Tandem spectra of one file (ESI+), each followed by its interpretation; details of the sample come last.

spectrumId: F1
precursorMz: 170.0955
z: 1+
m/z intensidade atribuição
55.054 364 C4H7+ (loss of C8H5N)
55.934 3789
65.038 337 C5H5+ (loss of C7H7N)
92.049 3574 C6H6N+ (loss of C6H6)
93.056 7148 C6H7N+•
96.080 302
101.949 908
119.959 737
124.074 407
137.970 899
142.084 290
153.068 441 C12H9+ (loss of NH3)
155.980 800
170.095 10000 precursor
Annotation: Composition C12H12N+; not identified further. Likely class: Benzene and substituted derivatives. Estimated probability 1.00. It comes off at 22.0 min.

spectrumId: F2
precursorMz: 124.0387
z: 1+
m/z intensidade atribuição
53.038 1777 C4H5+ (loss of C2HNO2)
55.017 511 C3H3O+ (loss of C3H3NO)
55.054 685
56.049 1304
56.964 1104
70.065 765
71.929 923
71.951 705
80.049 10000 C5H6N+ (loss of CO2)
84.044 911
84.959 1699
89.939 583
98.059 1130
107.950 566
108.043 2040
111.031 657
Annotation: Composition C6H6NO2+; not identified further. Estimated probability 0.98. It comes off at 21.8 min.

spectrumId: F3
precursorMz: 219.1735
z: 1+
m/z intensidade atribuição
55.054 684 C4H7+ (loss of C11H16O)
56.964 809
57.069 633 C4H9+ (loss of C11H14O)
67.054 833 C5H7+ (loss of C10H16O)
69.069 631 C5H9+ (loss of C10H14O)
77.038 1265 C6H5+ (loss of C9H18O)
81.069 1061 C6H9+ (loss of C9H14O)
84.959 1354
93.069 1681 C7H9+ (loss of C8H14O)
95.048 5015 C6H7O+ (loss of C9H16)
105.044 1582
107.085 1077 C8H11+ (loss of C7H12O)
119.085 681 C9H11+ (loss of C6H12O)
121.100 1616 C9H13+ (loss of C6H10O)
133.100 1029 C10H13+ (loss of C5H10O)
135.116 815 C10H15+ (loss of C5H8O)
141.000 1256
186.990 867
190.987 1180
203.142 4795 C14H19O+ (loss of CH4)
205.000 2546
219.173 10000 precursor
Annotation: Composition C15H23O+; not identified further. Estimated probability 1.00. It comes off at 22.0 min.
Structure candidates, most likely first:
19% 3,5-Di-tert-butyl-4-hydroxybenzyl alcohol, CC(C)(C)c1cc(CO)cc(C(C)(C)C)c1O as [M+H-H2O]+
4% Muurolladie-3-One, CC1=CC2C(CC1=O)C(C)=CCC2C(C)C as [M+H]+
77% not listed

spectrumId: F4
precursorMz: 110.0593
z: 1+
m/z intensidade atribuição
55.029 293
55.054 708 C4H7+ (loss of C2HNO)
59.930 1895
59.940 514
65.038 1927 C5H5+ (loss of CH3NO)
67.041 1259
67.054 656 C5H7+ (loss of HNCO)
68.057 374
69.069 313
80.049 627 C5H6N+ (loss of CH2O)
82.064 2094 C5H8N+ (loss of CO)
82.070 331
82.072 444
92.049 742 C6H6N+ (loss of H2O)
96.043 525 C5H6NO+ (loss of CH2)
110.059 10000 precursor
Annotation: Composition C6H8NO+; not identified further. Estimated probability 1.00. It comes off at 21.9 min.

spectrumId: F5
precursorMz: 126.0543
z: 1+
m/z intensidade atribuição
53.038 1975 C4H5+ (loss of C2H3NO2)
55.017 425 C3H3O+ (loss of C3H5NO)
55.054 795 C4H7+ (loss of C2HNO2)
56.049 1177 C3H6N+ (loss of C3H2O2)
56.964 866
70.064 1033 C4H8N+ (loss of C2O2)
71.929 699
80.049 10000 C5H6N+ (loss of CH2O2)
81.032 549 C5H5O+ (loss of CH3NO)
84.044 1052 C4H6NO+ (loss of C2H2O)
84.959 1090
89.939 723
96.043 403 C5H6NO+ (loss of CH2O)
98.059 965 C5H8NO+ (loss of CO)
108.044 1675 C6H6NO+ (loss of H2O)
111.030 403
126.054 3521 precursor
Annotation: Ion C6H8NO2+, likely [M+H]+ of C6H7NO2; structure open. Estimated probability 0.76. It comes off at 22.0 min.
Structure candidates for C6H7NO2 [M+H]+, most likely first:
8% 4-Aminocatechol, Nc1ccc(O)c(O)c1
4% 4-iminocyclohexa-1,5-diene-1,3-diol, N=C1C=CC(O)=CC1O
3% 3-aminobenzene-1,2-diol, Nc1cccc(O)c1O
85% not listed

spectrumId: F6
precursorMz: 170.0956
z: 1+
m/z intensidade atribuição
55.934 3650
65.038 558 C5H5+ (loss of C7H7N)
92.049 3892 C6H6N+ (loss of C6H6)
93.056 6943 C6H7N+•
101.949 2512
110.060 299
119.959 1000
124.075 345
137.970 482
142.085 373
153.068 281 C12H9+ (loss of NH3)
155.982 385
170.095 10000 precursor
Annotation: Composition C12H12N+; not identified further. Likely class: Benzene and substituted derivatives. Estimated probability 1.00. It comes off at 21.7 min.

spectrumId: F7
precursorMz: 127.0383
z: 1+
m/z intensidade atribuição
53.038 5493 C4H5+ (loss of C2H2O3)
55.017 1970 C3H3O+ (loss of C3H4O2)
55.054 1458 C4H7+ (loss of C2O3)
57.033 1721 C3H5O+ (loss of C3H2O2)
62.928 1721
67.054 1272
71.048 1471 C4H7O+ (loss of C2O2)
72.936 1100
79.053 2064
81.033 4436 C5H5O+ (loss of CH2O2)
81.052 814
81.069 5068
85.028 946 C4H5O2+ (loss of C2H2O)
85.050 2103
85.064 1116
97.007 870
99.002 1677
109.027 3936 C6H5O2+ (loss of H2O)
109.064 717
113.018 2588
116.966 804
127.038 10000 precursor
Annotation: Composition C6H7O3+; not identified further. Estimated probability 1.00. It comes off at 21.8 min.

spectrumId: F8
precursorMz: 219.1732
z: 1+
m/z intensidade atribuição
55.054 602 C4H7+ (loss of C11H16O)
56.965 891
67.054 691 C5H7+ (loss of C10H16O)
69.070 920 C5H9+ (loss of C10H14O)
77.038 1028 C6H5+ (loss of C9H18O)
79.054 887 C6H7+ (loss of C9H16O)
81.070 1163 C6H9+ (loss of C9H14O)
84.959 953
93.070 1550 C7H9+ (loss of C8H14O)
95.049 4326 C6H7O+ (loss of C9H16)
105.044 1929
107.085 1161 C8H11+ (loss of C7H12O)
119.085 795 C9H11+ (loss of C6H12O)
121.101 1536 C9H13+ (loss of C6H10O)
133.101 659
135.117 725
141.000 1356
190.986 761
192.963 565
203.143 4165
205.001 1686
219.174 10000 precursor
Annotation: Composition C15H23O+; not identified further. Estimated probability 1.00. It comes off at 21.8 min.
Structure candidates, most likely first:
19% 3,5-Di-tert-butyl-4-hydroxybenzyl alcohol, CC(C)(C)c1cc(CO)cc(C(C)(C)C)c1O as [M+H-H2O]+
4% Muurolladie-3-One, CC1=CC2C(CC1=O)C(C)=CCC2C(C)C as [M+H]+
77% not listed

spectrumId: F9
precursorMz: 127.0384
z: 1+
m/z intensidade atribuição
53.038 5137 C4H5+ (loss of C2H2O3)
55.017 2466 C3H3O+ (loss of C3H4O2)
55.054 1764 C4H7+ (loss of C2O3)
57.033 1511 C3H5O+ (loss of C3H2O2)
57.070 700
62.929 1471
67.054 1112
69.033 699 C4H5O+ (loss of C2H2O2)
71.048 1464 C4H7O+ (loss of C2O2)
72.936 958
79.053 2537
81.033 4448 C5H5O+ (loss of CH2O2)
81.052 824
81.069 4214
85.050 2595
85.064 855
97.007 895
99.002 1233
109.027 3804 C6H5O2+ (loss of H2O)
109.064 724
113.018 2039
127.038 10000 precursor
Annotation: Composition C6H7O3+; not identified further. Estimated probability 1.00. It comes off at 22.0 min.

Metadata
Acquired on: Orbitrap Fusion Lumos
Run type: blank
Method: C18 HSS T3, positive mode
Study: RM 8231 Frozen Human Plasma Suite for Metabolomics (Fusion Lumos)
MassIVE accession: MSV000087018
